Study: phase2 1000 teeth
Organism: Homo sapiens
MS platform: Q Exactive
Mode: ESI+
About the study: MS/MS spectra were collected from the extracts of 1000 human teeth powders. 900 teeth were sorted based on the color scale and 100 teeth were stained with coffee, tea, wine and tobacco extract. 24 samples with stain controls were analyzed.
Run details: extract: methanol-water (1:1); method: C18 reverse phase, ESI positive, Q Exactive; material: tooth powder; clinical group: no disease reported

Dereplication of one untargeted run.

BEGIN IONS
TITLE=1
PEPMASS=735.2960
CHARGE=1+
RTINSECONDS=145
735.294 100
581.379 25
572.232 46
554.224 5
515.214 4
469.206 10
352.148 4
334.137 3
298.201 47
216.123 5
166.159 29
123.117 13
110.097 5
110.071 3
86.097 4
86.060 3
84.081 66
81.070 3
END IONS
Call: Ion C34H44N6NaO11+, likely [M+Na]+ of C34H44N6O11; structure open. Likely class: Polypeptides. This ion alone may not settle the call. (p = 0.92).
Peaks:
  81.070 C6H9+
  84.081 C5H10N+
  86.060 C4H8NO+
  86.097 C5H12N+
  110.071 C5H8N3+
  110.097 C7H12N+
  123.117 C9H15+
  166.159 C11H20N+
  216.123 C10H18NO4+
  735.294 C34H44N6NaO11+ precursor

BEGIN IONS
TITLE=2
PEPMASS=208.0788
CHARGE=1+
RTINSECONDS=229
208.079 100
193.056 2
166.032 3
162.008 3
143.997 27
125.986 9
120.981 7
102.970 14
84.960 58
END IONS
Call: No annotation.

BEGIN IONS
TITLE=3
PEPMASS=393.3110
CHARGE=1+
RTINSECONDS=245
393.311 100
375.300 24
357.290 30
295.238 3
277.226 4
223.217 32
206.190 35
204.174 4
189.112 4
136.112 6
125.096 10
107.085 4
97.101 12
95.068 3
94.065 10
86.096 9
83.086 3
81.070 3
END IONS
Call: Composition C23H41N2O3+; not identified further. (p = 0.98).
Peaks:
  81.070 C6H9+
  83.086 C6H11+
  86.096 C5H12N+
  94.065 C6H8N+
  97.101 C7H13+
  107.085 C8H11+
  125.096 C8H13O+
  136.112 C9H14N+
  204.174 C14H22N+
  206.190 C14H24N+
  223.217 C14H27N2+
  277.226 C17H29N2O+
  295.238 C17H31N2O2+
  357.290 C23H37N2O+
  375.300 C23H39N2O2+
  393.311 C23H41N2O3+ precursor

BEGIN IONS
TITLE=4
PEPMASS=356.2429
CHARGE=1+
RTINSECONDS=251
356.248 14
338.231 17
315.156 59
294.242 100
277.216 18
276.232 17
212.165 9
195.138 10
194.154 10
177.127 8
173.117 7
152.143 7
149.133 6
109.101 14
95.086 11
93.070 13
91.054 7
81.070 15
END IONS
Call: Composition C19H34NO5+; not identified further. (p = 0.95).
Peaks:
  81.070 C6H9+
  91.054 C7H7+
  93.070 C7H9+
  95.086 C7H11+
  109.101 C8H13+
  149.133 C11H17+
  152.143 C10H18N+
  173.117 C9H17O3+
  177.127 C12H17O+
  194.154 C12H20NO+
  195.138 C12H19O2+
  212.165 C12H22NO2+
  276.232 C18H30NO+
  277.216 C18H29O2+
  294.242 C18H32NO2+
  338.231 C19H32NO4+

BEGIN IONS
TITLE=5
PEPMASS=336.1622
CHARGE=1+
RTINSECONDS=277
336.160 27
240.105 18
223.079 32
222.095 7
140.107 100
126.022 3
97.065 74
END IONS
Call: Ion C18H26NO3S+, likely [M+H]+ of C18H25NO3S; structure open. (p = 0.82).
Peaks:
  97.065 C6H9O+
  140.107 C8H14NO+
  222.095 C12H16NOS+
  223.079 C12H15O2S+
  240.105 C12H18NO2S+
  336.160 C18H26NO3S+ precursor

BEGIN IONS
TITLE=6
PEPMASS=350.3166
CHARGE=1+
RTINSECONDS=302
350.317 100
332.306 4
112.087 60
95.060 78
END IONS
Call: Ion C21H40N3O+, likely [M+H]+ of C21H39N3O; structure open. (p = 0.99).
Peaks:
  95.060 C5H7N2+
  112.087 C5H10N3+
  332.306 C21H38N3+
  350.317 C21H40N3O+ precursor

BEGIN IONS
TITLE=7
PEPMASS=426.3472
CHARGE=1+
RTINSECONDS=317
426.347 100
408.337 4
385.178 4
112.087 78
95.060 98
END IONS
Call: Ion C27H44N3O+, likely [M+H]+ of C27H43N3O; structure open. Likely class: Fatty Acyls. (p = 0.92).
Peaks:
  95.060 C5H7N2+
  112.087 C5H10N3+
  408.337 C27H42N3+
  426.347 C27H44N3O+ precursor

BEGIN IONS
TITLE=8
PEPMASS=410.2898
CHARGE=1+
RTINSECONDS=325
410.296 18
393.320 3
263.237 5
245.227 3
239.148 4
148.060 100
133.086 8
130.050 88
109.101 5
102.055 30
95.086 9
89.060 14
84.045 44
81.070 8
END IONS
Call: Ion C23H40NO5+, likely [M+H]+ of C23H39NO5; structure open. (p = 0.98).
Peaks:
  81.070 C6H9+
  84.045 C4H6NO+
  95.086 C7H11+
  102.055 C4H8NO2+
  109.101 C8H13+
  130.050 C5H8NO3+
  148.060 C5H10NO4+
  263.237 C18H31O+

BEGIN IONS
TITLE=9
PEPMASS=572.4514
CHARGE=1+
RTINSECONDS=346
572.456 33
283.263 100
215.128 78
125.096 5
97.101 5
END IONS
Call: Tentative composition C32H62NO7+. (p = 0.67).
Peaks:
  97.101 C7H13+
  125.096 C8H13O+
  215.128 C11H19O4+
  283.263 C18H35O2+
  572.456 C32H62NO7+ precursor

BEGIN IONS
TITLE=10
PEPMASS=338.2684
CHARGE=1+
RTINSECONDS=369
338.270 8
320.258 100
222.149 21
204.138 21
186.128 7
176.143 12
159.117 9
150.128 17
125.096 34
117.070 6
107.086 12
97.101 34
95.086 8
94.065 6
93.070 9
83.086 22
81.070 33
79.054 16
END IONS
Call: Ion C20H36NO3+, likely [M+H]+ of C20H35NO3; structure open. (p = 0.95).
Peaks:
  79.054 C6H7+
  81.070 C6H9+
  83.086 C6H11+
  93.070 C7H9+
  94.065 C6H8N+
  95.086 C7H11+
  97.101 C7H13+
  107.086 C8H11+
  117.070 C9H9+
  125.096 C8H13O+
  150.128 C10H16N+
  159.117 C12H15+
  176.143 C12H18N+
  222.149 C13H20NO2+
  320.258 C20H34NO2+
  338.270 C20H36NO3+ precursor

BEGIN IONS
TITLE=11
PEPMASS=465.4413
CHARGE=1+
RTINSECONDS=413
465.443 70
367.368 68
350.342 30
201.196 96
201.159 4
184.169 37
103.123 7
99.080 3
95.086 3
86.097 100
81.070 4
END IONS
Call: Ion C29H57N2O2+, likely [M+H]+ of C29H56N2O2; structure open. (p = 0.95).
Peaks:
  86.097 C5H12N+
  103.123 C5H15N2+
  184.169 C11H22NO+
  201.196 C11H25N2O+
  350.342 C23H44NO+
  367.368 C23H47N2O+
  465.443 C29H57N2O2+ precursor

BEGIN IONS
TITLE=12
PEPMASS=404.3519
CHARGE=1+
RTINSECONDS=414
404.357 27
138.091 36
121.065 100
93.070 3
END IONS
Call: Ion C26H46NO2+, likely [M+H]+ of C26H45NO2; structure open. Likely class: Phenols. (p = 1.00).
Peaks:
  121.065 C8H9O+
  138.091 C8H12NO+

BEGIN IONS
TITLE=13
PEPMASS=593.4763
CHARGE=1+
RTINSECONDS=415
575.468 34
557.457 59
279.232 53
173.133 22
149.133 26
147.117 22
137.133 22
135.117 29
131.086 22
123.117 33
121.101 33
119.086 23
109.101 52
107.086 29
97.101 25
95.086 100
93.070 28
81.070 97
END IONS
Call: Tentative composition C36H65O6+. (p = 0.78).
Peaks:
  81.070 C6H9+
  93.070 C7H9+
  95.086 C7H11+
  97.101 C7H13+
  107.086 C8H11+
  109.101 C8H13+
  119.086 C9H11+
  121.101 C9H13+
  123.117 C9H15+
  131.086 C10H11+
  135.117 C10H15+
  137.133 C10H17+
  147.117 C11H15+
  149.133 C11H17+
  173.133 C13H17+
  279.232 C18H31O2+
  557.457 C36H61O4+
  575.468 C36H63O5+

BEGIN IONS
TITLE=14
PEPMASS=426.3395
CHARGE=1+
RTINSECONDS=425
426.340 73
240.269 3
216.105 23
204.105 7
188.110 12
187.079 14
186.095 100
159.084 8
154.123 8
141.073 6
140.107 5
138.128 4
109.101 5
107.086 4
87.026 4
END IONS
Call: Formula only (level 4): ion C25H48NO2S+; adduct uncertain.
Peaks:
  87.026 C4H7S+
  107.086 C8H11+
  109.101 C8H13+
  140.107 C8H14NO+
  141.073 C8H13S+
  154.123 C9H16NO+
  159.084 C8H15OS+
  186.095 C9H16NOS+
  187.079 C9H15O2S+
  188.110 C9H18NOS+
  204.105 C9H18NO2S+
  216.105 C10H18NO2S+
  426.340 C25H48NO2S+ precursor

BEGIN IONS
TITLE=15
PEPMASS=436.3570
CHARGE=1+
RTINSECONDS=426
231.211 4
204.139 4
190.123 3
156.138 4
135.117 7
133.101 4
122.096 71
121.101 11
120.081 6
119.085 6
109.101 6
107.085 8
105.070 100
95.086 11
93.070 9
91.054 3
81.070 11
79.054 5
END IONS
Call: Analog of FA 18:3 amide of phenethylamine; mass difference +54.0470, +C4H6. Likely C30H45NO, observed as [M+H]+.
Peaks:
  79.054 C6H7+
  81.070 C6H9+
  91.054 C7H7+
  93.070 C7H9+
  95.086 C7H11+
  105.070 C8H9+
  107.085 C8H11+
  109.101 C8H13+
  120.081 C8H10N+
  121.101 C9H13+
  122.096 C8H12N+
  133.101 C10H13+
  135.117 C10H15+
  190.123 C12H16NO+
  204.139 C13H18NO+
  231.211 C17H27+

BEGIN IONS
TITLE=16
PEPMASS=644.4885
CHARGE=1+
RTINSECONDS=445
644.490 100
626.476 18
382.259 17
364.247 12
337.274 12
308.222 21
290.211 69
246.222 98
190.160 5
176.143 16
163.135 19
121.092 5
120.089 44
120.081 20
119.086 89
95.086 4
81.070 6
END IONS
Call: Precursor ion composition C39H66NO6+; no structure assigned.
Peaks:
  81.070 C6H9+
  95.086 C7H11+
  119.086 C9H11+
  120.081 C8H10N+
  163.135 C11H17N+•
  176.143 C12H18N+
  190.160 C13H20N+
  246.222 C17H28N+
  290.211 C18H28NO2+
  308.222 C18H30NO3+
  337.274 C21H37O3+
  364.247 C21H34NO4+
  382.259 C21H36NO5+
  626.476 C39H64NO5+
  644.490 C39H66NO6+ precursor

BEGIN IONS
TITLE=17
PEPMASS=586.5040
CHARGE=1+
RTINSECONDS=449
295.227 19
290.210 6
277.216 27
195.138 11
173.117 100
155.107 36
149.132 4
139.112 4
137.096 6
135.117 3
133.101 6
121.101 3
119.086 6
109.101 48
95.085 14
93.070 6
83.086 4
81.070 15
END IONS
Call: Tentative composition C34H68NO6+. (p = 0.59).
Peaks:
  81.070 C6H9+
  93.070 C7H9+
  95.085 C7H11+
  109.101 C8H13+
  119.086 C9H11+
  133.101 C10H13+
  137.096 C9H13O+
  155.107 C9H15O2+
  173.117 C9H17O3+
  195.138 C12H19O2+
  277.216 C18H29O2+
  290.210 C18H28NO2+
  295.227 C18H31O3+

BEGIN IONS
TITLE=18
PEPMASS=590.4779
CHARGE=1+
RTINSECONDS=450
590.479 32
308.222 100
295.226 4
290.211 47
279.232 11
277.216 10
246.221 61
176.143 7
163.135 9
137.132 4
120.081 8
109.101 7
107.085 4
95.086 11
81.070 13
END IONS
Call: Composition C36H64NO5+; not identified further. (p = 0.93).
Peaks:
  81.070 C6H9+
  95.086 C7H11+
  109.101 C8H13+
  120.081 C8H10N+
  137.132 C10H17+
  176.143 C12H18N+
  246.221 C17H28N+
  277.216 C18H29O2+
  279.232 C18H31O2+
  290.211 C18H28NO2+
  308.222 C18H30NO3+
  590.479 C36H64NO5+ precursor

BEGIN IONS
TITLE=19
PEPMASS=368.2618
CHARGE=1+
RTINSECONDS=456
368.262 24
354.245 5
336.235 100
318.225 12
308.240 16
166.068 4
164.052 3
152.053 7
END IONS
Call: Ion C21H38NO2S+, likely [M+H]+ of C21H37NO2S; structure open. Likely class: Azoles. (p = 0.97).
Peaks:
  152.053 C8H10NS+
  308.240 C19H34NS+
  318.225 C20H32NS+
  336.235 C20H34NOS+
  354.245 C20H36NO2S+
  368.262 C21H38NO2S+ precursor
Chance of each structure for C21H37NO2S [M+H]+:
  0.15 CCCCCCCCCCCCCCCc1sc(C)nc1C(=O)OC (in silico)
  0.06 CCCCCCCCCCCCCCCCc1scnc1C(=O)OC (in silico)
  0.04 methyl 2-amino-5-pentadecylthiophene-3-carboxylate, CCCCCCCCCCCCCCCc1cc(C(=O)OC)c(N)s1
  0.75 other

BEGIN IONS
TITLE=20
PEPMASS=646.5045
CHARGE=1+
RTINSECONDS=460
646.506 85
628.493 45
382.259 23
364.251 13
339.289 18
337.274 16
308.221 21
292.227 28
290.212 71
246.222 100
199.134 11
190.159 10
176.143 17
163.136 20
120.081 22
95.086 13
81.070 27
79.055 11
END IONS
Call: Tentative composition C39H68NO6+. (p = 0.68).
Peaks:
  79.055 C6H7+
  81.070 C6H9+
  95.086 C7H11+
  120.081 C8H10N+
  163.136 C11H17N+•
  176.143 C12H18N+
  190.159 C13H20N+
  246.222 C17H28N+
  290.212 C18H28NO2+
  292.227 C18H30NO2+
  308.221 C18H30NO3+
  337.274 C21H37O3+
  339.289 C21H39O3+
  382.259 C21H36NO5+
  628.493 C39H66NO5+
  646.506 C39H68NO6+ precursor
